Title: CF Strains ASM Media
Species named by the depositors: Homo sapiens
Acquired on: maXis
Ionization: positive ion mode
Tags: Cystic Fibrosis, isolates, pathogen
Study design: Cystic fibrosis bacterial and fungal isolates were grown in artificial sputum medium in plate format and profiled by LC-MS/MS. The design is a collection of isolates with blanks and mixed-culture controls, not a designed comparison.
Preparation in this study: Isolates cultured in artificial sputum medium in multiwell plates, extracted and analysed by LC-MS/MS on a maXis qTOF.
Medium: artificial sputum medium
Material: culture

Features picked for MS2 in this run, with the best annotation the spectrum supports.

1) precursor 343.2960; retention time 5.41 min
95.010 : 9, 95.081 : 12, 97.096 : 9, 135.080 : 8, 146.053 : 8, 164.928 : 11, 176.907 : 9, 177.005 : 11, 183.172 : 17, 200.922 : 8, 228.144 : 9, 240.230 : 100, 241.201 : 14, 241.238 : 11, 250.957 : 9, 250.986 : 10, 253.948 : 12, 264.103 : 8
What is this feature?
Composition C19H39N2O3+; not identified further. Likely class: Carboxylic acids and derivatives. Estimated probability 0.99.
Assigned peaks: 240.230 C15H30NO+; 135.080 C9H11O+

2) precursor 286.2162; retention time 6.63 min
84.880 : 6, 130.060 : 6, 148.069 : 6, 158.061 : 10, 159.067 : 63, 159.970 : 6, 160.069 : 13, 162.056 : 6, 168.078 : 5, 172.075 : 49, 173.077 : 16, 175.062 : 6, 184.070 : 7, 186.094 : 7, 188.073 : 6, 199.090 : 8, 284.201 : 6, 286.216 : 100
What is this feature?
Ion C19H28NO+, likely [M+H]+ of C19H27NO; structure open. Likely class: Quinolines and derivatives. Estimated probability 0.92.
Structure candidates for C19H27NO [M+H]+, most likely first: 2-Decyl-1H-quinolin-4-one, CCCCCCCCCCc1cc(=O)c2ccccc2[nH]1 0.53; none of these 0.47
Assigned peaks: 286.216 C19H28NO+ precursor; 172.075 C11H10NO+; 158.061 C10H8NO+

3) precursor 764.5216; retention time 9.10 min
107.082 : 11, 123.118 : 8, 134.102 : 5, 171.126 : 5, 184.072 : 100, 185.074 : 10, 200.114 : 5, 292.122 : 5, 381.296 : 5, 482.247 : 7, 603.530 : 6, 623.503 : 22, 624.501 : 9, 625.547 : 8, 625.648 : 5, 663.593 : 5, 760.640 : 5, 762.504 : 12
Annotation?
Composition C43H75NO8P+; not identified further. Estimated probability 0.97.
Assigned peaks: 623.503 C41H67O4+; 184.072 C5H15NO4P+; 123.118 C9H15+

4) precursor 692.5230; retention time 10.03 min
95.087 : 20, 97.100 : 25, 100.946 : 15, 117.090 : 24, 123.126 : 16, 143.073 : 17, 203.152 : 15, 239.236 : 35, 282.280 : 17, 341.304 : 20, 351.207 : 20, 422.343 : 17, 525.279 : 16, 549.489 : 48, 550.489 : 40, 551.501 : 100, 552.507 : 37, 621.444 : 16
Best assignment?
PE 32:0, C37H74NO8P, [M+H]+; phosphatidylethanolamine by its class-specific fragments.
Assigned peaks: 621.444 C33H66O8P+ (loss of C4H9N); 551.501 C35H67O4+; 549.489 C35H65O4+; 422.343 C22H49NO4P+; 351.207 C20H32O3P+; 341.304 C21H41O3+; 282.280 C18H36NO+; 239.236 C16H31O+; 117.090 C6H13O2+; 97.100 C7H13+

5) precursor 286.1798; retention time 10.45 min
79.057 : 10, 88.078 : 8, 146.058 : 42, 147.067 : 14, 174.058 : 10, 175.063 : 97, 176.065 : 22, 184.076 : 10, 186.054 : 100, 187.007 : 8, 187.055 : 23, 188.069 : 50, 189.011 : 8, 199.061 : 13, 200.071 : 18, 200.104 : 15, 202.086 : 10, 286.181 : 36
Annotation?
Ion C18H24NO2+, likely [M+H]+ of C18H23NO2; structure open. Likely class: Quinolines and derivatives. Estimated probability 0.91.
Structure candidates for C18H23NO2 [M+H]+, most likely first: 1-hydroxy-2-(non-1-en-1-yl)quinolin-4-one, CCCCCCCC=Cc1cc(=O)c2ccccc2n1O 0.30; CCCCCCCC=Cc1[nH]c2ccccc2c(=O)c1O (in silico) 0.12; none of these 0.58
Assigned peaks: 286.181 C18H24NO2+ precursor; 202.086 C12H12NO2+ (loss of C6H12); 200.071 C12H10NO2+ (loss of C6H14); 188.069 C11H10NO2+ (loss of C7H14); 186.054 C11H8NO2+; 184.076 C12H10NO+

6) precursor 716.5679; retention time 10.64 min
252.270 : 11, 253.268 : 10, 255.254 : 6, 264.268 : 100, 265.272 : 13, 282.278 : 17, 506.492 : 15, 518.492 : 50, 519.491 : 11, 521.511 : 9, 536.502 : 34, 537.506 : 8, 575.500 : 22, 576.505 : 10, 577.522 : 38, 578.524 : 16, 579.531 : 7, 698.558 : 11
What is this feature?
Ion C40H78NO9+, likely [M+H]+ of C40H77NO9; structure open. Likely class: Sphingolipids. Estimated probability 0.95.
Assigned peaks: 698.558 C40H76NO8+ (loss of H2O); 579.531 C37H71O4+; 577.522 C37H69O4+; 575.500 C37H67O4+; 536.502 C34H66NO3+; 521.511 C38H65+; 519.491 C38H63+; 518.492 C34H64NO2+; 506.492 C33H64NO2+; 282.278 C18H36NO+; 264.268 C18H34N+; 252.270 C17H34N+
